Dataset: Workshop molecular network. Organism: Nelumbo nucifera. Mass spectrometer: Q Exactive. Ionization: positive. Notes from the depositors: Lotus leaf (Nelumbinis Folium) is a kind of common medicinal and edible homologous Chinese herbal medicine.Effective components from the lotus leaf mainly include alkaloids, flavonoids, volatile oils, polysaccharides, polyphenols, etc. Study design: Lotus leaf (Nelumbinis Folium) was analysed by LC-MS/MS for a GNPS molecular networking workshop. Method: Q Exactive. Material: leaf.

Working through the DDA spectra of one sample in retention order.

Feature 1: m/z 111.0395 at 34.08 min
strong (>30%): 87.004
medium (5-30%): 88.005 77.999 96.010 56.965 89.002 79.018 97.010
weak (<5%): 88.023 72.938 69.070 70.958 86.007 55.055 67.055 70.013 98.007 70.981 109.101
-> No confident match or formula.

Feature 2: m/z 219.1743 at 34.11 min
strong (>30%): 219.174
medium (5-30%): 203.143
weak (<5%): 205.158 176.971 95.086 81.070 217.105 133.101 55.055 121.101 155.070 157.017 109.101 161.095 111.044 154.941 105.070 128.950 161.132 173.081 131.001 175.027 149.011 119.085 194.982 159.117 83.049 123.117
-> Ion formula C15H23O+; adduct and structure open. Class: Prenol lipids. (p = 1.00).
Ranked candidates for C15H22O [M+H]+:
- beta-Sinensal, C=CC(=C)CCC=C(C)CCC=C(C)C=O, p=0.20
- alpha-Sinensal, C=CC(C)=CCC=C(C)CCC=C(C)C=O, p=0.05
- other, p=0.75
Annotated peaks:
- 219.174 C15H23O+ (precursor)
- 205.158 C14H21O+ (loss of CH2)
- 203.143 C14H19O+ (loss of CH4)
- 161.132 C12H17+ (loss of C3H6O)
- 161.095 C11H13O+ (loss of C4H10)
- 159.117 C12H15+ (loss of C3H8O)
- 133.101 C10H13+ (loss of C5H10O)
- 123.117 C9H15+ (loss of C6H8O)
- 121.101 C9H13+ (loss of C6H10O)
- 119.085 C9H11+
- 109.101 C8H13+
- 105.070 C8H9+
- 95.086 C7H11+
- 83.049 C5H7O+
- 81.070 C6H9+
- 55.055 C4H7+

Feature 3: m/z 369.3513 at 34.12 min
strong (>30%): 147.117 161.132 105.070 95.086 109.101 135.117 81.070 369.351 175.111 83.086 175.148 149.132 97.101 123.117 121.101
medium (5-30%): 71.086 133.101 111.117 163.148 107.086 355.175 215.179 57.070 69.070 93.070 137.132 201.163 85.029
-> Ion formula C27H45+; adduct and structure open. Class: Steroids and steroid derivatives. (p = 1.00).
Annotated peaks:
- 369.351 C27H45+ (precursor)
- 215.179 C16H23+
- 175.148 C13H19+
- 163.148 C12H19+
- 161.132 C12H17+
- 149.132 C11H17+
- 147.117 C11H15+
- 137.132 C10H17+
- 135.117 C10H15+
- 133.101 C10H13+
- 123.117 C9H15+
- 121.101 C9H13+
- 111.117 C8H15+
- 109.101 C8H13+
- 107.086 C8H11+
- 105.070 C8H9+
- 97.101 C7H13+
- 95.086 C7H11+
- 93.070 C7H9+
- 83.086 C6H11+
- 81.070 C6H9+
- 71.086 C5H11+
- 69.070 C5H9+
- 57.070 C4H9+

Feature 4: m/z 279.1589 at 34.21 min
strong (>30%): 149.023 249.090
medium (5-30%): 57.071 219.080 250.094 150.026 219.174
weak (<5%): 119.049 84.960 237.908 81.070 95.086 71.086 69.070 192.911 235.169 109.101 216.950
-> C16H23O4+; most likely C16H22O4 as [M+H]+. No structure assigned. Class: Benzene and substituted derivatives. (p = 0.96).
Annotated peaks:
- 149.023 C8H5O3+
- 119.049 C8H7O+
- 57.071 C4H9+

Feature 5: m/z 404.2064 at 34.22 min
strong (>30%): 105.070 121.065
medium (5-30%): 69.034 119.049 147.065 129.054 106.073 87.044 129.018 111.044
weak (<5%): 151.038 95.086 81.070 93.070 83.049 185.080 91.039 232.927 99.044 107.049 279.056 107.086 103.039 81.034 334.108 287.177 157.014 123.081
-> C22H30NO6+; most likely C22H26O6 as [M+NH4]+. No structure assigned. (p = 0.95).
Ranked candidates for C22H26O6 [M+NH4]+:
- Cc1ccc(C2OC3COC(c4ccc(C)cc4)OC3C(C(O)CO)O2)cc1, p=0.47
- Cc1ccc(C2OCC(C(O)C(O)C3COC(c4ccc(C)cc4)O3)O2)cc1, p=0.09
- Cc1ccccc1C1OC2COC(c3ccccc3C)OC2C(C(O)CO)O1, p=0.04
- Cc1ccc(C2OCC(C3OC(c4ccc(C)cc4)OC3C(O)CO)O2)cc1, p=0.03
- other, p=0.37
Annotated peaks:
- 151.038 C8H7O3+
- 147.065 C6H11O4+
- 129.054 C6H9O3+
- 129.018 C5H5O4+
- 121.065 C8H9O+
- 119.049 C8H7O+
- 111.044 C6H7O2+
- 105.070 C8H9+
- 95.086 C7H11+
- 87.044 C4H7O2+
- 69.034 C4H5O+

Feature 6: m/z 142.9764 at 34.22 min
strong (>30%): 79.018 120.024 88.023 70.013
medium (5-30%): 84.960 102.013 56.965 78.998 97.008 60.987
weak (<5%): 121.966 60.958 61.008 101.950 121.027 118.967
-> No annotation.

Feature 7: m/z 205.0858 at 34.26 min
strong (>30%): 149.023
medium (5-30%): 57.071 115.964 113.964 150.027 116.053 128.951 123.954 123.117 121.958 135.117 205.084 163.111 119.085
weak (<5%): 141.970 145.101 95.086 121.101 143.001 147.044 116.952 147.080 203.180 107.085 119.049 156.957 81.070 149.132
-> Ion formula C12H13O3+; adduct and structure open. (p = 0.97).
Ranked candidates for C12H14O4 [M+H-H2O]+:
- Diethyl phthalate, CCOC(=O)c1ccccc1C(=O)OCC, p=0.10
- Monobutyl phthalate, CCCCOC(=O)c1ccccc1C(=O)O, p=0.05
- other, p=0.85
Annotated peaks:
- 205.084 C12H13O3+ (precursor)
- 149.023 C8H5O3+ (loss of C4H8)
- 147.044 C9H7O2+ (loss of C3H6O)
- 121.101 C9H13+ (loss of C3O3)
- 119.085 C9H11+ (loss of C3H2O3)
- 57.071 C4H9+

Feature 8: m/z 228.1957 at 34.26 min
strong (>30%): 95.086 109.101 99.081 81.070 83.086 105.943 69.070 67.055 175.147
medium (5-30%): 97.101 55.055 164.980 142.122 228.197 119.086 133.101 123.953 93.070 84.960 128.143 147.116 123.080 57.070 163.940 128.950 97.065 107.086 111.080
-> Ion formula C13H26NO2+; adduct and structure open. (p = 1.00).
Annotated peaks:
- 228.197 C13H26NO2+ (precursor)
- 175.147 C13H19+ (loss of 2 H2O + NH3)
- 147.116 C11H15+ (loss of C2H11NO2)
- 133.101 C10H13+ (loss of C3H13NO2)
- 123.080 C8H11O+
- 119.086 C9H11+
- 111.080 C7H11O+
- 109.101 C8H13+
- 107.086 C8H11+
- 99.081 C6H11O+
- 97.101 C7H13+
- 97.065 C6H9O+
- 95.086 C7H11+
- 93.070 C7H9+
- 83.086 C6H11+
- 81.070 C6H9+
- 69.070 C5H9+
- 67.055 C5H7+
- 57.070 C4H9+
- 55.055 C4H7+

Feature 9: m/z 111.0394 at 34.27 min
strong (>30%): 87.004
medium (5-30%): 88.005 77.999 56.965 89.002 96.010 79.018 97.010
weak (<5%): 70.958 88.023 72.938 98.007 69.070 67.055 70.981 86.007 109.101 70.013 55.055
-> No annotation.

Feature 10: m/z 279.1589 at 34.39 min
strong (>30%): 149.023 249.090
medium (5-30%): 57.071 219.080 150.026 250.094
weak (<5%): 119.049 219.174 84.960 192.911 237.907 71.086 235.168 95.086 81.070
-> C16H23O4+; most likely C16H22O4 as [M+H]+. No structure assigned. Class: Benzene and substituted derivatives. (p = 0.96).
Annotated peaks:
- 149.023 C8H5O3+
- 119.049 C8H7O+
- 57.071 C4H9+

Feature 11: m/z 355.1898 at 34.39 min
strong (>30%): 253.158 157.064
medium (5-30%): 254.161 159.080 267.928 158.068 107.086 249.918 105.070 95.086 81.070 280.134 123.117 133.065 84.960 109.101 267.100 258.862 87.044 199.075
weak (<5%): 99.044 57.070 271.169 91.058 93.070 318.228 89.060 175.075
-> C22H27O4+; most likely C22H26O4 as [M+H]+. No structure assigned. Class: Steroids and steroid derivatives. (p = 0.95).
Ranked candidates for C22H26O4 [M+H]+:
- CC(=O)Oc1ccc2c(c1)CCC1C2=CCC2(C)C(OC(C)=O)CCC12, p=0.22
- other, p=0.78
Annotated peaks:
- 271.169 C18H23O2+ (loss of C4H4O2)
- 253.158 C18H21O+
- 199.075 C13H11O2+
- 159.080 C11H11O+
- 157.064 C11H9O+
- 133.065 C9H9O+
- 123.117 C9H15+
- 109.101 C8H13+
- 107.086 C8H11+
- 105.070 C8H9+
- 99.044 C5H7O2+
- 95.086 C7H11+
- 87.044 C4H7O2+
- 81.070 C6H9+
- 57.070 C4H9+

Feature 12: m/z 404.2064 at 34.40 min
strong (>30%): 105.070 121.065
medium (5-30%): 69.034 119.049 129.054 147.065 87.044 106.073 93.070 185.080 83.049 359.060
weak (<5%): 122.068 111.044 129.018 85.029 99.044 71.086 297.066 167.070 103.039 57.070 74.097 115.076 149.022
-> C22H30NO6+; most likely C22H26O6 as [M+NH4]+. No structure assigned. (p = 0.96).
Ranked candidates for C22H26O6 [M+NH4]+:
- Cc1ccc(C2OC3COC(c4ccc(C)cc4)OC3C(C(O)CO)O2)cc1, p=0.47
- Cc1ccc(C2OCC(C(O)C(O)C3COC(c4ccc(C)cc4)O3)O2)cc1, p=0.09
- Cc1ccccc1C1OC2COC(c3ccccc3C)OC2C(C(O)CO)O1, p=0.04
- Cc1ccc(C2OCC(C3OC(c4ccc(C)cc4)OC3C(O)CO)O2)cc1, p=0.03
- other, p=0.37
Annotated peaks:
- 147.065 C6H11O4+
- 129.054 C6H9O3+
- 121.065 C8H9O+
- 119.049 C8H7O+
- 111.044 C6H7O2+
- 105.070 C8H9+
- 93.070 C7H9+
- 87.044 C4H7O2+
- 83.049 C5H7O+
- 69.034 C4H5O+

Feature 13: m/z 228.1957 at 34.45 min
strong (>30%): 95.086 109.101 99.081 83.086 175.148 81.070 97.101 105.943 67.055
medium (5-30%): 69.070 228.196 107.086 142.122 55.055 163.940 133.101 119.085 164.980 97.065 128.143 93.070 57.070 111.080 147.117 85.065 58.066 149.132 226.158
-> Ion formula C13H26NO2+; adduct and structure open. (p = 1.00).
Annotated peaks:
- 228.196 C13H26NO2+ (precursor)
- 175.148 C13H19+ (loss of 2 H2O + NH3)
- 149.132 C11H17+ (loss of C2H9NO2)
- 147.117 C11H15+ (loss of C2H11NO2)
- 133.101 C10H13+ (loss of C3H13NO2)
- 119.085 C9H11+
- 111.080 C7H11O+
- 109.101 C8H13+
- 107.086 C8H11+
- 99.081 C6H11O+
- 97.101 C7H13+
- 97.065 C6H9O+
- 95.086 C7H11+
- 93.070 C7H9+
- 85.065 C5H9O+
- 83.086 C6H11+
- 81.070 C6H9+
- 69.070 C5H9+
- 67.055 C5H7+
- 57.070 C4H9+
- 55.055 C4H7+

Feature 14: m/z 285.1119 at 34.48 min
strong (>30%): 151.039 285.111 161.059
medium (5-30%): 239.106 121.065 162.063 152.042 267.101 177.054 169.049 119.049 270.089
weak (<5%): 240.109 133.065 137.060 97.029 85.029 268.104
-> C17H17O4+; most likely C17H16O4 as [M+H]+. No structure assigned. (p = 0.97).
Annotated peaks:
- 285.111 C17H17O4+ (precursor)
- 267.101 C17H15O3+ (loss of H2O)
- 239.106 C16H15O2+ (loss of CH2O2)
- 177.054 C10H9O3+
- 169.049 C8H9O4+
- 161.059 C10H9O2+
- 151.039 C8H7O3+
- 121.065 C8H9O+
- 119.049 C8H7O+

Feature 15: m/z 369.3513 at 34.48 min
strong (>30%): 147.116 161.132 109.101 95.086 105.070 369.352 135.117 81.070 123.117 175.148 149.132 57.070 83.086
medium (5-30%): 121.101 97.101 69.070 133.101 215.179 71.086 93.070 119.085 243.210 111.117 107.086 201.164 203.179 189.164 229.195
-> Ion formula C27H45+; adduct and structure open. Class: Steroids and steroid derivatives. (p = 1.00).
Annotated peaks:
- 369.352 C27H45+ (precursor)
- 229.195 C17H25+
- 215.179 C16H23+
- 203.179 C15H23+
- 201.164 C15H21+
- 189.164 C14H21+
- 175.148 C13H19+
- 161.132 C12H17+
- 149.132 C11H17+
- 147.116 C11H15+
- 135.117 C10H15+
- 133.101 C10H13+
- 123.117 C9H15+
- 121.101 C9H13+
- 119.085 C9H11+
- 111.117 C8H15+
- 109.101 C8H13+
- 107.086 C8H11+
- 105.070 C8H9+
- 97.101 C7H13+
- 95.086 C7H11+
- 93.070 C7H9+
- 83.086 C6H11+
- 81.070 C6H9+
- 71.086 C5H11+
- 69.070 C5H9+
- 57.070 C4H9+

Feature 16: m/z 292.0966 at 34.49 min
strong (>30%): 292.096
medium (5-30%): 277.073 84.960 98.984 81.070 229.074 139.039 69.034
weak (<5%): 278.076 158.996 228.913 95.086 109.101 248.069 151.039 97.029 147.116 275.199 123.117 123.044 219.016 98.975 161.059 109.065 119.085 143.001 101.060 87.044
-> C18H14NO3+; most likely C18H13NO3 as [M+H]+. No structure assigned. (p = 0.93).
Annotated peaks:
- 292.096 C18H14NO3+ (precursor)
- 277.073 C17H11NO3+•
- 229.074 C13H11NO3+•
- 161.059 C10H9O2+
- 151.039 C8H7O3+
- 139.039 C7H7O3+
- 123.044 C7H7O2+
- 97.029 C5H5O2+
- 87.044 C4H7O2+
- 69.034 C4H5O+

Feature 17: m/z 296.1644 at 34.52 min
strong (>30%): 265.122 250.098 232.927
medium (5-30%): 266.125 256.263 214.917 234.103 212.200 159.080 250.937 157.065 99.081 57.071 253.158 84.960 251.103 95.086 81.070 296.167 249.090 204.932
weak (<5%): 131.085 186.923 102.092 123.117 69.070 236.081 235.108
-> Ion formula C19H22NO2+; adduct and structure open. (p = 1.00).
Annotated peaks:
- 296.167 C19H22NO2+ (precursor)
- 265.122 C18H17O2+ (loss of CH5N)
- 253.158 C18H21O+ (loss of HNCO)
- 250.098 C17H14O2+•
- 159.080 C11H11O+
- 157.065 C11H9O+
- 131.085 C10H11+
- 99.081 C6H11O+
- 95.086 C7H11+
- 81.070 C6H9+
- 57.071 C4H9+

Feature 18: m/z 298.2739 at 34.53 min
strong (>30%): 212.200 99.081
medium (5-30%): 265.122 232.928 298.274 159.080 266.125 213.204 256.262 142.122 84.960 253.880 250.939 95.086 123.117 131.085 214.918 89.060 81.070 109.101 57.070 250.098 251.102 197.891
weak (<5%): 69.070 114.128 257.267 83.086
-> Ion formula C18H36NO2+; adduct and structure open. (p = 0.99).
Annotated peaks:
- 298.274 C18H36NO2+ (precursor)
- 212.200 C13H26NO+ (loss of C5H10O)
- 142.122 C8H16NO+
- 131.085 C10H11+
- 123.117 C9H15+
- 114.128 C7H16N+
- 109.101 C8H13+
- 99.081 C6H11O+
- 95.086 C7H11+
- 83.086 C6H11+
- 81.070 C6H9+
- 69.070 C5H9+
- 57.070 C4H9+

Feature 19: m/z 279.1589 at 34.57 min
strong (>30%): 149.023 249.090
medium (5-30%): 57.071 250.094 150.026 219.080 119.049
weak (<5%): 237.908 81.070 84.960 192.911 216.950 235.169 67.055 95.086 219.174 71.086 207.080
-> C16H23O4+; most likely C16H22O4 as [M+H]+. No structure assigned. Class: Benzene and substituted derivatives. (p = 0.96).
Annotated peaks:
- 149.023 C8H5O3+
- 119.049 C8H7O+
- 57.071 C4H9+

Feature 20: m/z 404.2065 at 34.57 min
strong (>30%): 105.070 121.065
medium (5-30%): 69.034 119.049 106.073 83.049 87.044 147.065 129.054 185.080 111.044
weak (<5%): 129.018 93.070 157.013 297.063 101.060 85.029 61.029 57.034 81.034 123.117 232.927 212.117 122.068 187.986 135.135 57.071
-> C22H30NO6+; most likely C22H26O6 as [M+NH4]+. No structure assigned. (p = 0.96).
Ranked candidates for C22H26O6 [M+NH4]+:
- Cc1ccc(C2OC3COC(c4ccc(C)cc4)OC3C(C(O)CO)O2)cc1, p=0.47
- Cc1ccc(C2OCC(C(O)C(O)C3COC(c4ccc(C)cc4)O3)O2)cc1, p=0.09
- Cc1ccccc1C1OC2COC(c3ccccc3C)OC2C(C(O)CO)O1, p=0.04
- Cc1ccc(C2OCC(C3OC(c4ccc(C)cc4)OC3C(O)CO)O2)cc1, p=0.03
- other, p=0.37
Annotated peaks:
- 185.080 C9H13O4+
- 147.065 C6H11O4+
- 129.054 C6H9O3+
- 129.018 C5H5O4+
- 121.065 C8H9O+
- 119.049 C8H7O+
- 111.044 C6H7O2+
- 105.070 C8H9+
- 87.044 C4H7O2+
- 83.049 C5H7O+
- 69.034 C4H5O+

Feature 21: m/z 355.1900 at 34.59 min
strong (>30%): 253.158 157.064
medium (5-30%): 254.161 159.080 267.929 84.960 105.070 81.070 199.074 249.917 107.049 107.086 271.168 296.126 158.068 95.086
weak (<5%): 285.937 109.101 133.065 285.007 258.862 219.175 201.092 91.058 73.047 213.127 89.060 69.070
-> C22H27O4+; most likely C22H26O4 as [M+H]+. No structure assigned. Class: Steroids and steroid derivatives. (p = 0.95).
Ranked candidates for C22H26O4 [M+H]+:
- CC(=O)Oc1ccc2c(c1)CCC1C2=CCC2(C)C(OC(C)=O)CCC12, p=0.22
- other, p=0.78
Annotated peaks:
- 253.158 C18H21O+
- 219.175 C15H23O+
- 213.127 C15H17O+
- 201.092 C13H13O2+
- 159.080 C11H11O+
- 157.064 C11H9O+
- 133.065 C9H9O+
- 109.101 C8H13+
- 107.086 C8H11+
- 107.049 C7H7O+
- 105.070 C8H9+
- 95.086 C7H11+
- 81.070 C6H9+

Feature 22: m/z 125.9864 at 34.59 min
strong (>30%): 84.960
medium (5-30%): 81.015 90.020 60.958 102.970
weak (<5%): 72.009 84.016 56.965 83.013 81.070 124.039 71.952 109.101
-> No annotation.
